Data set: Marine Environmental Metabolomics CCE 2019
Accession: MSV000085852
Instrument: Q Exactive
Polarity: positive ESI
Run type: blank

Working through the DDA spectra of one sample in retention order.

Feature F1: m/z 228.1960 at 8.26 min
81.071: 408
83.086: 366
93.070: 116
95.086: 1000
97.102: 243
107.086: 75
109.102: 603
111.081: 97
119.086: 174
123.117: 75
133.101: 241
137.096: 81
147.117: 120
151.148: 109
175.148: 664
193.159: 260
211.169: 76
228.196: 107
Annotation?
Composition C13H26NO2+; not identified further.
Peak formulas, by exact mass: 228.196 C13H26NO2+ precursor; 211.169 C13H23O2+ loss of NH3; 193.159 C13H21O+ loss of H2O + NH3; 175.148 C13H19+ loss of 2 H2O + NH3; 151.148 C11H19+ loss of C2H7NO2; 147.117 C11H15+ loss of C2H11NO2; 133.101 C10H13+ loss of C3H13NO2; 123.117 C9H15+ loss of C4H11NO2; 119.086 C9H11+ loss of C4H15NO2; 111.081 C7H11O+ loss of C6H15NO; 109.102 C8H13+ loss of C5H13NO2; 107.086 C8H11+ loss of C5H15NO2; 97.102 C7H13+ loss of C6H13NO2; 95.086 C7H11+ loss of C6H15NO2; 93.070 C7H9+ loss of C6H17NO2; 83.086 C6H11+ loss of C7H15NO2; 81.071 C6H9+ loss of C7H17NO2

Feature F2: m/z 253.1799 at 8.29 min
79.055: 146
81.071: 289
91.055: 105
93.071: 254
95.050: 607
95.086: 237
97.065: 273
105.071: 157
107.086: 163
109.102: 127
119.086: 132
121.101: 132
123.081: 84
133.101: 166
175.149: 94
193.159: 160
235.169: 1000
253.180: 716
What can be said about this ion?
Likely formula C15H24O3 ([M+H]+, ion C15H25O3+).
Peak formulas, by exact mass: 253.180 C15H25O3+ precursor; 235.169 C15H23O2+ loss of H2O; 193.159 C13H21O+ loss of C2H4O2; 175.149 C13H19+ loss of C2H6O3; 133.101 C10H13+ loss of C5H12O3; 123.081 C8H11O+ loss of C7H14O2; 121.101 C9H13+ loss of C6H12O3; 119.086 C9H11+ loss of C6H14O3; 109.102 C8H13+ loss of C7H12O3; 107.086 C8H11+ loss of C7H14O3; 105.071 C8H9+ loss of C7H16O3; 97.065 C6H9O+ loss of C9H16O2; 95.086 C7H11+ loss of C8H14O3; 95.050 C6H7O+ loss of C9H18O2; 93.071 C7H9+ loss of C8H16O3; 91.055 C7H7+ loss of C8H18O3; 81.071 C6H9+ loss of C9H16O3; 79.055 C6H7+ loss of C9H18O3

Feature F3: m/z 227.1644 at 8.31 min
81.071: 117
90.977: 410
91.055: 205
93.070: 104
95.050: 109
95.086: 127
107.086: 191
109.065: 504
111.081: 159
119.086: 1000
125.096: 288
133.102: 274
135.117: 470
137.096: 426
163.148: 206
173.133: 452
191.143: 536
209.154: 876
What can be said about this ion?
Composition C13H23O3+; not identified further.
Peak formulas, by exact mass: 209.154 C13H21O2+ loss of H2O; 191.143 C13H19O+ loss of 2 H2O; 173.133 C13H17+ loss of 3 H2O; 163.148 C12H19+ loss of CH2O2 + H2O; 137.096 C9H13O+ loss of C4H10O2; 135.117 C10H15+ loss of C3H8O3; 133.102 C10H13+ loss of C3H10O3; 125.096 C8H13O+ loss of C5H10O2; 119.086 C9H11+ loss of C4H12O3; 111.081 C7H11O+ loss of C6H12O2; 109.065 C7H9O+ loss of C6H14O2; 107.086 C8H11+ loss of C5H12O3; 95.086 C7H11+ loss of C6H12O3; 95.050 C6H7O+ loss of C7H16O2; 93.070 C7H9+ loss of C6H14O3; 91.055 C7H7+ loss of C6H16O3; 81.071 C6H9+ loss of C7H14O3

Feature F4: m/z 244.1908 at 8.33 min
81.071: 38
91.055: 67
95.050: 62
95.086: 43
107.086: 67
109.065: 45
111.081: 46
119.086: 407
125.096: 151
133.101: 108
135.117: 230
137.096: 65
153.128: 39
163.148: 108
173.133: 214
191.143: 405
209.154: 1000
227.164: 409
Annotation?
Composition C13H26NO3+; not identified further.
Peak formulas, by exact mass: 227.164 C13H23O3+ loss of NH3; 209.154 C13H21O2+ loss of H2O + NH3; 191.143 C13H19O+ loss of 2 H2O + NH3; 173.133 C13H17+ loss of H9NO3; 163.148 C12H19+ loss of CH7NO3; 135.117 C10H15+ loss of C3H11NO3; 133.101 C10H13+ loss of C3H13NO3; 125.096 C8H13O+ loss of C5H13NO2; 119.086 C9H11+ loss of C4H15NO3; 111.081 C7H11O+ loss of C6H15NO2; 109.065 C7H9O+ loss of C6H17NO2; 107.086 C8H11+ loss of C5H15NO3; 95.086 C7H11+ loss of C6H15NO3; 95.050 C6H7O+ loss of C7H19NO2; 91.055 C7H7+ loss of C6H19NO3

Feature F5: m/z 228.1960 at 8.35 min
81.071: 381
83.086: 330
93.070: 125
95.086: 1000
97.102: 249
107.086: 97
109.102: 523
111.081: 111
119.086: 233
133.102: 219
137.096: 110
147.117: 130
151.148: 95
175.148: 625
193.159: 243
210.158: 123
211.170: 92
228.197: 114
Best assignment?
Composition C13H26NO2+; not identified further.
Peak formulas, by exact mass: 228.197 C13H26NO2+ precursor; 211.170 C13H23O2+ loss of NH3; 193.159 C13H21O+ loss of H2O + NH3; 175.148 C13H19+ loss of 2 H2O + NH3; 151.148 C11H19+ loss of C2H7NO2; 147.117 C11H15+ loss of C2H11NO2; 133.102 C10H13+ loss of C3H13NO2; 119.086 C9H11+ loss of C4H15NO2; 111.081 C7H11O+ loss of C6H15NO; 109.102 C8H13+ loss of C5H13NO2; 107.086 C8H11+ loss of C5H15NO2; 97.102 C7H13+ loss of C6H13NO2; 95.086 C7H11+ loss of C6H15NO2; 93.070 C7H9+ loss of C6H17NO2; 83.086 C6H11+ loss of C7H15NO2; 81.071 C6H9+ loss of C7H17NO2

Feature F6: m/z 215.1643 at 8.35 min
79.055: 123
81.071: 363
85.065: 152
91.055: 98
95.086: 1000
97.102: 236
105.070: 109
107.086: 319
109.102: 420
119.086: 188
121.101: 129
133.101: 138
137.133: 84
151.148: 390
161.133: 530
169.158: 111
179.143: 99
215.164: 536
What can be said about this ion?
Level 3: related to the [M+H]+ ion of 3-Hydroxydecanoic acid, CCCCCCCC(O)CC(=O)O, with +C2H2 (+26.0157 Da). That gives C12H22O3 ([M+H]+). Most simply C2H2 more (two carbons and a double bond), position undetermined. The scaffold is a hypothesis.
Peak formulas, by exact mass: 215.164 C12H23O3+ precursor; 179.143 C12H19O+ loss of 2 H2O; 161.133 C12H17+ loss of 3 H2O; 137.133 C10H17+ loss of C2H6O3; 133.101 C10H13+ loss of C2H10O3; 121.101 C9H13+ loss of C3H10O3; 119.086 C9H11+ loss of C3H12O3; 109.102 C8H13+ loss of C4H10O3; 107.086 C8H11+ loss of C4H12O3; 105.070 C8H9+ loss of C4H14O3; 97.102 C7H13+ loss of C5H10O3; 95.086 C7H11+ loss of C5H12O3; 91.055 C7H7+ loss of C5H16O3; 85.065 C5H9O+ loss of C7H14O2; 81.071 C6H9+ loss of C6H14O3; 79.055 C6H7+ loss of C6H16O3

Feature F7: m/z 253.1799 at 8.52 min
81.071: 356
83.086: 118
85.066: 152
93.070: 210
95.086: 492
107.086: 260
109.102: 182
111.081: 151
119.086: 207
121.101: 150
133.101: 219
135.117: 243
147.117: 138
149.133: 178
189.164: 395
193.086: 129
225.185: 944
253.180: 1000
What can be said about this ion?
Composition C15H25O3+; not identified further.
Peak formulas, by exact mass: 253.180 C15H25O3+ precursor; 225.185 C14H25O2+ loss of CO; 189.164 C14H21+ loss of CH2O2 + H2O; 149.133 C11H17+ loss of C4H8O3; 147.117 C11H15+ loss of C4H10O3; 135.117 C10H15+ loss of C5H10O3; 133.101 C10H13+ loss of C5H12O3; 121.101 C9H13+ loss of C6H12O3; 119.086 C9H11+ loss of C6H14O3; 111.081 C7H11O+ loss of C8H14O2; 109.102 C8H13+ loss of C7H12O3; 107.086 C8H11+ loss of C7H14O3; 95.086 C7H11+ loss of C8H14O3; 93.070 C7H9+ loss of C8H16O3; 85.066 C5H9O+ loss of C10H16O2; 83.086 C6H11+ loss of C9H14O3; 81.071 C6H9+ loss of C9H16O3

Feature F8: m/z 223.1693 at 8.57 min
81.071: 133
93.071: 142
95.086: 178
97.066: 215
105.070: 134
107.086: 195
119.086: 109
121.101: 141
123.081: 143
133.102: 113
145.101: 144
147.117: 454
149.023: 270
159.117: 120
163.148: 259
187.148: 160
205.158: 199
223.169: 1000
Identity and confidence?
Composition C14H23O2+; not identified further.
Peak formulas, by exact mass: 223.169 C14H23O2+ precursor; 187.148 C14H19+ loss of 2 H2O; 163.148 C12H19+ loss of C2H4O2; 159.117 C12H15+ loss of C2H8O2; 147.117 C11H15+ loss of C3H8O2; 145.101 C11H13+ loss of C3H10O2; 133.102 C10H13+ loss of C4H10O2; 123.081 C8H11O+ loss of C6H12O; 121.101 C9H13+ loss of C5H10O2; 119.086 C9H11+ loss of C5H12O2; 107.086 C8H11+ loss of C6H12O2; 105.070 C8H9+ loss of C6H14O2; 97.066 C6H9O+ loss of C8H14O; 95.086 C7H11+ loss of C7H12O2; 93.071 C7H9+ loss of C7H14O2; 81.071 C6H9+ loss of C8H14O2

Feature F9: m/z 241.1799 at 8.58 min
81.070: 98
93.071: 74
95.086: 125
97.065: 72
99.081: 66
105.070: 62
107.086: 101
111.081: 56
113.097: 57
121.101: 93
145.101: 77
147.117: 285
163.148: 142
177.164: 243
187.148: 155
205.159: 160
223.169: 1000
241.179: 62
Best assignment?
Likely formula C14H24O3 ([M+H]+, ion C14H25O3+).
Peak formulas, by exact mass: 241.179 C14H25O3+ precursor; 223.169 C14H23O2+ loss of H2O; 205.159 C14H21O+ loss of 2 H2O; 187.148 C14H19+ loss of 3 H2O; 177.164 C13H21+ loss of CH2O2 + H2O; 163.148 C12H19+ loss of C2H6O3; 147.117 C11H15+ loss of C3H10O3; 145.101 C11H13+ loss of C3H12O3; 121.101 C9H13+ loss of C5H12O3; 113.097 C7H13O+ loss of C7H12O2; 111.081 C7H11O+ loss of C7H14O2; 107.086 C8H11+ loss of C6H14O3; 105.070 C8H9+ loss of C6H16O3; 99.081 C6H11O+ loss of C8H14O2; 97.065 C6H9O+ loss of C8H16O2; 95.086 C7H11+ loss of C7H14O3; 93.071 C7H9+ loss of C7H16O3; 81.070 C6H9+ loss of C8H16O3

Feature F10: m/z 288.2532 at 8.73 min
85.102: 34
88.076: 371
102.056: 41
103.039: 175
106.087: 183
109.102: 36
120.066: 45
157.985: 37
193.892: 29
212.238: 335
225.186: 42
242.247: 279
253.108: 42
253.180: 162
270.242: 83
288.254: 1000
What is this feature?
Likely formula C16H33NO3 ([M+H]+, ion C16H34NO3+). Likely class: Carboxylic acids and derivatives.
Peak formulas, by exact mass: 288.254 C16H34NO3+ precursor; 225.186 C14H25O2+ loss of C2H9NO; 212.238 C14H30N+ loss of C2H4O3; 120.066 C4H10NO3+ loss of C12H24; 109.102 C8H13+ loss of C8H21NO3; 106.087 C4H12NO2+ loss of C12H22O; 103.039 C4H7O3+ loss of C12H27N; 102.056 C4H8NO2+ loss of C12H26O; 88.076 C4H10NO+; 85.102 C6H13+

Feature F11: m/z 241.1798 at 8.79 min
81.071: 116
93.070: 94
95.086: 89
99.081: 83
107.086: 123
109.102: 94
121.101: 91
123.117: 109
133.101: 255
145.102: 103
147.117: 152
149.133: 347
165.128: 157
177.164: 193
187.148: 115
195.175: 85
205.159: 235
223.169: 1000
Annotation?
Likely formula C14H24O3 ([M+H]+, ion C14H25O3+).
Peak formulas, by exact mass: 223.169 C14H23O2+ loss of H2O; 205.159 C14H21O+ loss of 2 H2O; 195.175 C13H23O+ loss of CH2O2; 187.148 C14H19+ loss of 3 H2O; 177.164 C13H21+ loss of CH2O2 + H2O; 165.128 C11H17O+ loss of C3H8O2; 149.133 C11H17+ loss of C3H8O3; 147.117 C11H15+ loss of C3H10O3; 145.102 C11H13+ loss of C3H12O3; 123.117 C9H15+ loss of C5H10O3; 121.101 C9H13+ loss of C5H12O3; 109.102 C8H13+ loss of C6H12O3; 107.086 C8H11+ loss of C6H14O3; 99.081 C6H11O+ loss of C8H14O2; 95.086 C7H11+ loss of C7H14O3; 93.070 C7H9+ loss of C7H16O3; 81.071 C6H9+ loss of C8H16O3

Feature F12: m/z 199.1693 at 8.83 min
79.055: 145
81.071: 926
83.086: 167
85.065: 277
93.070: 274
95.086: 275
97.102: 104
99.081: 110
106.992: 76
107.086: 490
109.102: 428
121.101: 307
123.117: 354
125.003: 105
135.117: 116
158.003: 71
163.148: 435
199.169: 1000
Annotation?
Composition C12H23O2+; not identified further.
Peak formulas, by exact mass: 199.169 C12H23O2+ precursor; 163.148 C12H19+ loss of 2 H2O; 135.117 C10H15+ loss of C2H8O2; 123.117 C9H15+ loss of C3H8O2; 121.101 C9H13+ loss of C3H10O2; 109.102 C8H13+ loss of C4H10O2; 107.086 C8H11+ loss of C4H12O2; 99.081 C6H11O+ loss of C6H12O; 97.102 C7H13+ loss of C5H10O2; 95.086 C7H11+ loss of C5H12O2; 93.070 C7H9+ loss of C5H14O2; 85.065 C5H9O+ loss of C7H14O; 83.086 C6H11+ loss of C6H12O2; 81.071 C6H9+ loss of C6H14O2; 79.055 C6H7+ loss of C6H16O2

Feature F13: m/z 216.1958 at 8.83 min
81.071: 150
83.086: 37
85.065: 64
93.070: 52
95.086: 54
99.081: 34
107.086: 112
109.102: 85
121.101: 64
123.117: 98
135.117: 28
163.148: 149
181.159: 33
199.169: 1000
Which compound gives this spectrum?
Composition C12H26NO2+; not identified further.
Peak formulas, by exact mass: 199.169 C12H23O2+ loss of NH3; 163.148 C12H19+ loss of 2 H2O + NH3; 123.117 C9H15+ loss of C3H11NO2; 121.101 C9H13+ loss of C3H13NO2; 109.102 C8H13+ loss of C4H13NO2; 107.086 C8H11+ loss of C4H15NO2; 95.086 C7H11+ loss of C5H15NO2; 93.070 C7H9+ loss of C5H17NO2; 85.065 C5H9O+ loss of C7H17NO; 81.071 C6H9+ loss of C6H17NO2

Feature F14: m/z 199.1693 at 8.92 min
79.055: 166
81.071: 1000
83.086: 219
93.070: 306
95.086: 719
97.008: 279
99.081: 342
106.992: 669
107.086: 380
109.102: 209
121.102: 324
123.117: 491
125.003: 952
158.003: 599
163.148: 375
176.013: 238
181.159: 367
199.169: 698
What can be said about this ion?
Composition C12H23O2+; not identified further.
Peak formulas, by exact mass: 199.169 C12H23O2+ precursor; 181.159 C12H21O+ loss of H2O; 163.148 C12H19+ loss of 2 H2O; 123.117 C9H15+ loss of C3H8O2; 121.102 C9H13+ loss of C3H10O2; 109.102 C8H13+ loss of C4H10O2; 107.086 C8H11+ loss of C4H12O2; 99.081 C6H11O+ loss of C6H12O; 95.086 C7H11+ loss of C5H12O2; 93.070 C7H9+ loss of C5H14O2; 83.086 C6H11+ loss of C6H12O2; 81.071 C6H9+ loss of C6H14O2; 79.055 C6H7+ loss of C6H16O2

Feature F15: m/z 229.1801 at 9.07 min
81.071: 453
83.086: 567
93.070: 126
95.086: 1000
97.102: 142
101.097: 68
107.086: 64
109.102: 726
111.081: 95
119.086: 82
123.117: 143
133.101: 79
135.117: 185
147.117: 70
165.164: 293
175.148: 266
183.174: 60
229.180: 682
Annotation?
Level 3: related to the [M+H-H2O]+ ion of Brassylic acid, O=C(O)CCCCCCCCCCCC(=O)O, with +H2 (+2.0157 Da). Ion formula C13H25O3+. Probably two more hydrogens (a reduced form); the site is not known. The formula is firmer than the structure.
Peak formulas, by exact mass: 229.180 C13H25O3+ precursor; 183.174 C12H23O+ loss of CH2O2; 175.148 C13H19+ loss of 3 H2O; 165.164 C12H21+ loss of CH2O2 + H2O; 147.117 C11H15+ loss of C2H10O3; 135.117 C10H15+ loss of C3H10O3; 133.101 C10H13+ loss of C3H12O3; 123.117 C9H15+ loss of C4H10O3; 119.086 C9H11+ loss of C4H14O3; 111.081 C7H11O+ loss of C6H14O2; 109.102 C8H13+ loss of C5H12O3; 107.086 C8H11+ loss of C5H14O3; 101.097 C6H13O+ loss of C7H12O2; 97.102 C7H13+ loss of C6H12O3; 95.086 C7H11+ loss of C6H14O3; 93.070 C7H9+ loss of C6H16O3; 83.086 C6H11+ loss of C7H14O3; 81.071 C6H9+ loss of C7H16O3

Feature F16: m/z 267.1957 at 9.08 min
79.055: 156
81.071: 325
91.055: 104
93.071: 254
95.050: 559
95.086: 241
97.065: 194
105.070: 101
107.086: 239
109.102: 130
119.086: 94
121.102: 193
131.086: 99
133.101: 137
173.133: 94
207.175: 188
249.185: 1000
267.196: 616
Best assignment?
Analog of 8-[3-oxo-2-[(E)-pent-2-enyl]cyclopenten-1-yl]octanoic acid (CCC=CCC1=C(CCCCCCCC(=O)O)CCC1=O); mass difference -26.0157, -C2H2. Likely C16H26O3, observed as [M+H]+. Suggests C2H2 fewer. The link is tentative.
Peak formulas, by exact mass: 267.196 C16H27O3+ precursor; 249.185 C16H25O2+ loss of H2O; 173.133 C13H17+ loss of C3H10O3; 133.101 C10H13+ loss of C6H14O3; 131.086 C10H11+ loss of C6H16O3; 121.102 C9H13+ loss of C7H14O3; 119.086 C9H11+ loss of C7H16O3; 109.102 C8H13+ loss of C8H14O3; 107.086 C8H11+ loss of C8H16O3; 105.070 C8H9+ loss of C8H18O3; 97.065 C6H9O+ loss of C10H18O2; 95.086 C7H11+ loss of C9H16O3; 95.050 C6H7O+ loss of C10H20O2; 93.071 C7H9+ loss of C9H18O3; 91.055 C7H7+ loss of C9H20O3; 81.071 C6H9+ loss of C10H18O3; 79.055 C6H7+ loss of C10H20O3

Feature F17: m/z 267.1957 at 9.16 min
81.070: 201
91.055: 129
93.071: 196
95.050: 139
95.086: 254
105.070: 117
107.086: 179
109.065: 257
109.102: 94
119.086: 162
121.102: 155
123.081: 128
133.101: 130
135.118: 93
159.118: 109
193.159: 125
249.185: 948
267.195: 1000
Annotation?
Composition C16H27O3+; not identified further.
Peak formulas, by exact mass: 267.195 C16H27O3+ precursor; 249.185 C16H25O2+ loss of H2O; 193.159 C13H21O+ loss of C3H6O2; 135.118 C10H15+ loss of C6H12O3; 133.101 C10H13+ loss of C6H14O3; 123.081 C8H11O+ loss of C8H16O2; 121.102 C9H13+ loss of C7H14O3; 119.086 C9H11+ loss of C7H16O3; 109.102 C8H13+ loss of C8H14O3; 109.065 C7H9O+ loss of C9H18O2; 107.086 C8H11+ loss of C8H16O3; 105.070 C8H9+ loss of C8H18O3; 95.086 C7H11+ loss of C9H16O3; 95.050 C6H7O+ loss of C10H20O2; 93.071 C7H9+ loss of C9H18O3; 91.055 C7H7+ loss of C9H20O3; 81.070 C6H9+ loss of C10H18O3

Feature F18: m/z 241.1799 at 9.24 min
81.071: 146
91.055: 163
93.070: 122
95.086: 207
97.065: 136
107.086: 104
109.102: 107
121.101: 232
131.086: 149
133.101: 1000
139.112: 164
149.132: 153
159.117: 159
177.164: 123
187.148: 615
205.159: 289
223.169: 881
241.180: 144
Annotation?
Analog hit: FA 18:2;O | [M+H]+ | delta -56.0626 | -C4H8. So [M+H]+ of C14H24O3. The link is tentative.
Peak formulas, by exact mass: 241.180 C14H25O3+ precursor; 223.169 C14H23O2+ loss of H2O; 205.159 C14H21O+ loss of 2 H2O; 187.148 C14H19+ loss of 3 H2O; 177.164 C13H21+ loss of CH2O2 + H2O; 159.117 C12H15+ loss of C2H10O3; 149.132 C11H17+ loss of C3H8O3; 139.112 C9H15O+ loss of C5H10O2; 131.086 C10H11+ loss of C4H14O3; 121.101 C9H13+ loss of C5H12O3; 109.102 C8H13+ loss of C6H12O3; 107.086 C8H11+ loss of C6H14O3; 97.065 C6H9O+ loss of C8H16O2; 95.086 C7H11+ loss of C7H14O3; 93.070 C7H9+ loss of C7H16O3; 91.055 C7H7+ loss of C7H18O3; 81.071 C6H9+ loss of C8H16O3

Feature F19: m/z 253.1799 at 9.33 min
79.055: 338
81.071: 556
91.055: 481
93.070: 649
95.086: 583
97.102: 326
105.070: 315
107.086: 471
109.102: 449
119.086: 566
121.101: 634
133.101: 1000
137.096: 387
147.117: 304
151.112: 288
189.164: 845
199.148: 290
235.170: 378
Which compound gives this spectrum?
Composition C15H25O3+; not identified further.
Peak formulas, by exact mass: 235.170 C15H23O2+ loss of H2O; 199.148 C15H19+ loss of 3 H2O; 189.164 C14H21+ loss of CH2O2 + H2O; 151.112 C10H15O+ loss of C5H10O2; 147.117 C11H15+ loss of C4H10O3; 137.096 C9H13O+ loss of C6H12O2; 133.101 C10H13+ loss of C5H12O3; 121.101 C9H13+ loss of C6H12O3; 119.086 C9H11+ loss of C6H14O3; 109.102 C8H13+ loss of C7H12O3; 107.086 C8H11+ loss of C7H14O3; 105.070 C8H9+ loss of C7H16O3; 97.102 C7H13+ loss of C8H12O3; 95.086 C7H11+ loss of C8H14O3; 93.070 C7H9+ loss of C8H16O3; 91.055 C7H7+ loss of C8H18O3; 81.071 C6H9+ loss of C9H16O3; 79.055 C6H7+ loss of C9H18O3

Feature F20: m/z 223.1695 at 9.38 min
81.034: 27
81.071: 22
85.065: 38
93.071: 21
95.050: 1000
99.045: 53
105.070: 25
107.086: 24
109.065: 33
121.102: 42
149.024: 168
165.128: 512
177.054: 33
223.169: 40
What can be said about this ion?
Composition C14H23O2+; not identified further.
Peak formulas, by exact mass: 223.169 C14H23O2+ precursor; 165.128 C11H17O+ loss of C3H6O; 121.102 C9H13+ loss of C5H10O2; 99.045 C5H7O2+ loss of C9H16; 95.050 C6H7O+ loss of C8H16O
